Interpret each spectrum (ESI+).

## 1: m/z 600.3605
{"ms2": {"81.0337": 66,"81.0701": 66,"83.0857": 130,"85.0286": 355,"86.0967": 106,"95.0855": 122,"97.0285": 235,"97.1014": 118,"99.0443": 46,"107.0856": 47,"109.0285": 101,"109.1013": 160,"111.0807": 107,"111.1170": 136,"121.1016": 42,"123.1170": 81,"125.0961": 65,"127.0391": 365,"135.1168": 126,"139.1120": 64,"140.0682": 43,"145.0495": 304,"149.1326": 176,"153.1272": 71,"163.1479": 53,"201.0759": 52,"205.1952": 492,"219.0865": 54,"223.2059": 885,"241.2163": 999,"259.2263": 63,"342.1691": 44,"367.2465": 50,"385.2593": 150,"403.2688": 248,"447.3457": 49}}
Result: Likely formula C27H50O13 ([M+NH4]+, ion C27H54NO13+). RT 4.5 min.
Assigned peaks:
403.2688 C21H39O7+
259.2263 C15H31O3+
241.2163 C15H29O2+
223.2059 C15H27O+
219.0865 C9H15O6+
205.1952 C15H25+
201.0759 C9H13O5+
163.1479 C12H19+
153.1272 C10H17O+
149.1326 C11H17+
145.0495 C6H9O4+
139.1120 C9H15O+
135.1168 C10H15+
127.0391 C6H7O3+
125.0961 C8H13O+
123.1170 C9H15+
121.1016 C9H13+
111.1170 C8H15+
111.0807 C7H11O+
109.1013 C8H13+
109.0285 C6H5O2+
107.0856 C8H11+
99.0443 C5H7O2+
97.1014 C7H13+
97.0285 C5H5O2+
95.0855 C7H11+
85.0286 C4H5O2+
83.0857 C6H11+
81.0701 C6H9+
81.0337 C5H5O+

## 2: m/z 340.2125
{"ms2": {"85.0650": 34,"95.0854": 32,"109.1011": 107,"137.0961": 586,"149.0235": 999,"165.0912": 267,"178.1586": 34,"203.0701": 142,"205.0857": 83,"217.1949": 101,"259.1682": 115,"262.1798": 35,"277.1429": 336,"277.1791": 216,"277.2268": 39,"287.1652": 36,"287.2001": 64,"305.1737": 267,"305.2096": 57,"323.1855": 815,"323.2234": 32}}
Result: Likely formula C18H26O5 ([M+NH4]+, ion C18H30NO5+). RT 4.6 min.
Assigned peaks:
323.1855 C18H27O5+ (NH3 lost)
305.1737 C18H25O4+ (H2O + NH3 lost)
277.1791 C17H25O3+ (CH5NO2 lost)
277.1429 C16H21O4+ (C2H9NO lost)
259.1682 C17H23O2+ (CH7NO3 lost)
217.1949 C16H25+
165.0912 C10H13O2+
149.0235 C8H5O3+
137.0961 C9H13O+
109.1011 C8H13+

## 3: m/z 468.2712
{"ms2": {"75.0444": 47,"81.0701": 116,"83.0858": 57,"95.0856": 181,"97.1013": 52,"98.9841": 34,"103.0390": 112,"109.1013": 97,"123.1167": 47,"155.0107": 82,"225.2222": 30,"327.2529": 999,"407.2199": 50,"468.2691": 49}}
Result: The ion is C21H43NO8P+. Likely class: Glycerophospholipids. RT 4.7 min.
Assigned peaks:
468.2691 C21H43NO8P+ (precursor)
407.2199 C19H36O7P+ (C2H7NO lost)
327.2529 C19H35O4+
155.0107 C3H8O5P+
123.1167 C9H15+
109.1013 C8H13+
103.0390 C4H7O3+
97.1013 C7H13+
95.0856 C7H11+
83.0858 C6H11+
81.0701 C6H9+
75.0444 C3H7O2+

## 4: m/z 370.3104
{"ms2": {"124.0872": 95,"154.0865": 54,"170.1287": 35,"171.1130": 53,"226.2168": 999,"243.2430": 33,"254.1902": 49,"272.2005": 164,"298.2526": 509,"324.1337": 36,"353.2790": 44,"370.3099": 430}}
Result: The ion is C25H40NO+. RT 4.6 min.
Assigned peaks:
370.3099 C25H40NO+ (precursor)
298.2526 C21H32N+ (C4H8O lost)
272.2005 C18H26NO+ (C7H14 lost)
254.1902 C18H24N+
226.2168 C14H28NO+

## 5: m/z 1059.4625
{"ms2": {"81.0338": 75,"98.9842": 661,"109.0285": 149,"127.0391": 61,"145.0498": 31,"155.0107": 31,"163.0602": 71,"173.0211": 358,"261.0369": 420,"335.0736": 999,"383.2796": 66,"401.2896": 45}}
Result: Unassigned. RT 4.7 min.

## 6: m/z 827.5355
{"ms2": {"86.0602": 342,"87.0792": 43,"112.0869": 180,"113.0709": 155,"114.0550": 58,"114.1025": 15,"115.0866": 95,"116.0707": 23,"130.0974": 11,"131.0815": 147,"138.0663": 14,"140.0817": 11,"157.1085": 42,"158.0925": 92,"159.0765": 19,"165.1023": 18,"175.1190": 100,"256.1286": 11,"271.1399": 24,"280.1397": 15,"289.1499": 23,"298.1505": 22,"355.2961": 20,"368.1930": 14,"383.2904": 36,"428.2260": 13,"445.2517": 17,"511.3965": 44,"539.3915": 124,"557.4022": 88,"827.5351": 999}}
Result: Likely formula C38H70N10O10 ([M+H]+, ion C38H71N10O10+). RT 4.5 min.
Assigned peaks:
827.5351 C38H71N10O10+ (precursor)
355.2961 C20H39N2O3+
175.1190 C6H15N4O2+
165.1023 C9H13N2O+
159.0765 C6H11N2O3+
158.0925 C6H12N3O2+
157.1085 C6H13N4O+
138.0663 C6H8N3O+
131.0815 C5H11N2O2+
116.0707 C5H10NO2+
115.0866 C5H11N2O+
114.1025 C5H12N3+
114.0550 C5H8NO2+
113.0709 C5H9N2O+
112.0869 C5H10N3+
86.0602 C4H8NO+

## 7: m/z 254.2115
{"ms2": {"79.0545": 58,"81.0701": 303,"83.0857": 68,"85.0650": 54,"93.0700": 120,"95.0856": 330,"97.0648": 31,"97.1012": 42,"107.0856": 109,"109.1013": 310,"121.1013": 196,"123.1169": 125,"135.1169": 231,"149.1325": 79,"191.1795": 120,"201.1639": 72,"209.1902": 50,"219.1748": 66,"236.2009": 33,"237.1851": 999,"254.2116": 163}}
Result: The ion is C15H28NO2+. RT 4.6 min.
Assigned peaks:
254.2116 C15H28NO2+ (precursor)
237.1851 C15H25O2+ (NH3 lost)
219.1748 C15H23O+ (H2O + NH3 lost)
209.1902 C14H25O+ (CH3NO lost)
201.1639 C15H21+ (2 H2O + NH3 lost)
191.1795 C14H23+ (CH5NO2 lost)
149.1325 C11H17+
135.1169 C10H15+
123.1169 C9H15+
121.1013 C9H13+
109.1013 C8H13+
107.0856 C8H11+
97.1012 C7H13+
95.0856 C7H11+
93.0700 C7H9+
85.0650 C5H9O+
83.0857 C6H11+
81.0701 C6H9+
79.0545 C6H7+

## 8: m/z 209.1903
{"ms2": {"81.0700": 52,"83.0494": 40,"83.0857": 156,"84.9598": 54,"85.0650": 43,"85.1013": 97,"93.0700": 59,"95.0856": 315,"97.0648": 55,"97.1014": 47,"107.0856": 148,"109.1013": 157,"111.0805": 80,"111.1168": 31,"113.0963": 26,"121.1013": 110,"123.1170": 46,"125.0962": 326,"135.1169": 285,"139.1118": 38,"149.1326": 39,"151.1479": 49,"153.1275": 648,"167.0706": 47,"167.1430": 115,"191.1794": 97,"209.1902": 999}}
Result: The ion is C14H25O+. RT 4.7 min.
Assigned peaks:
209.1902 C14H25O+ (precursor)
191.1794 C14H23+ (H2O lost)
167.1430 C11H19O+ (C3H6 lost)
153.1275 C10H17O+ (C4H8 lost)
151.1479 C11H19+ (C3H6O lost)
149.1326 C11H17+ (C3H8O lost)
139.1118 C9H15O+ (C5H10 lost)
135.1169 C10H15+ (C4H10O lost)
125.0962 C8H13O+ (C6H12 lost)
123.1170 C9H15+ (C5H10O lost)
121.1013 C9H13+ (C5H12O lost)
111.1168 C8H15+ (C6H10O lost)
111.0805 C7H11O+ (C7H14 lost)
109.1013 C8H13+
107.0856 C8H11+
97.1014 C7H13+
97.0648 C6H9O+
95.0856 C7H11+
93.0700 C7H9+
85.1013 C6H13+
85.0650 C5H9O+
83.0857 C6H11+
83.0494 C5H7O+
81.0700 C6H9+
Structure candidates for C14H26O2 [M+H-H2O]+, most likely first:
2,4,7,9-Tetramethyl-5-decyne-4,7-diol, CC(C)CC(C)(O)C#CC(C)(O)CC(C)C: 0.30
something else: 0.70

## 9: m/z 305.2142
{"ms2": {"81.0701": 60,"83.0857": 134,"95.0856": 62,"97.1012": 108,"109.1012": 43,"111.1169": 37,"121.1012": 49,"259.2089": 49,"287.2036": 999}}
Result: Likely formula C16H32O3S ([M+H]+, ion C16H33O3S+). RT 4.7 min.
Assigned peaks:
287.2036 C16H31O2S+ (H2O lost)
259.2089 C15H31OS+ (CH2O2 lost)
121.1012 C9H13+
109.1012 C8H13+
97.1012 C7H13+
95.0856 C7H11+
83.0857 C6H11+
81.0701 C6H9+

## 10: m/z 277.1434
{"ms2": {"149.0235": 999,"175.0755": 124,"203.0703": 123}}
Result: The ion is C16H21O4+. RT 4.6 min.
Assigned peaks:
203.0703 C12H11O3+ (C4H10O lost)
175.0755 C11H11O2+
149.0235 C8H5O3+

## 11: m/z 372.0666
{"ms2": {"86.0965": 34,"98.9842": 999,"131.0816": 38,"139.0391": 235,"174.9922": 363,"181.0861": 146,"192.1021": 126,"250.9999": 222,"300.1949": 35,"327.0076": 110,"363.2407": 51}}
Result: Not annotated. RT 4.6 min.

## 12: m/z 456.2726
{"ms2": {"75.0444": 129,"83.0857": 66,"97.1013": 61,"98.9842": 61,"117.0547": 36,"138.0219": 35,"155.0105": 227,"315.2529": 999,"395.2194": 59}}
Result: The ion is C20H43NO8P+. Likely class: Glycerophospholipids. RT 4.6 min.
Assigned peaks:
395.2194 C18H36O7P+ (C2H7NO lost)
315.2529 C18H35O4+
155.0105 C3H8O5P+
98.9842 H4O4P+
97.1013 C7H13+
83.0857 C6H11+
75.0444 C3H7O2+

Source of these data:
Species: Amycolatopsis
Acquired on: Q-Exactive
Study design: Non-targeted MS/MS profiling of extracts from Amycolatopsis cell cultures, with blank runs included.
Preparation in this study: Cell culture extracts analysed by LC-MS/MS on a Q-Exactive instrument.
Sample: method: Q-Exactive LC-MS/MS; material: cell culture extract
Dataset: Amycolatopsis Extracts
MassIVE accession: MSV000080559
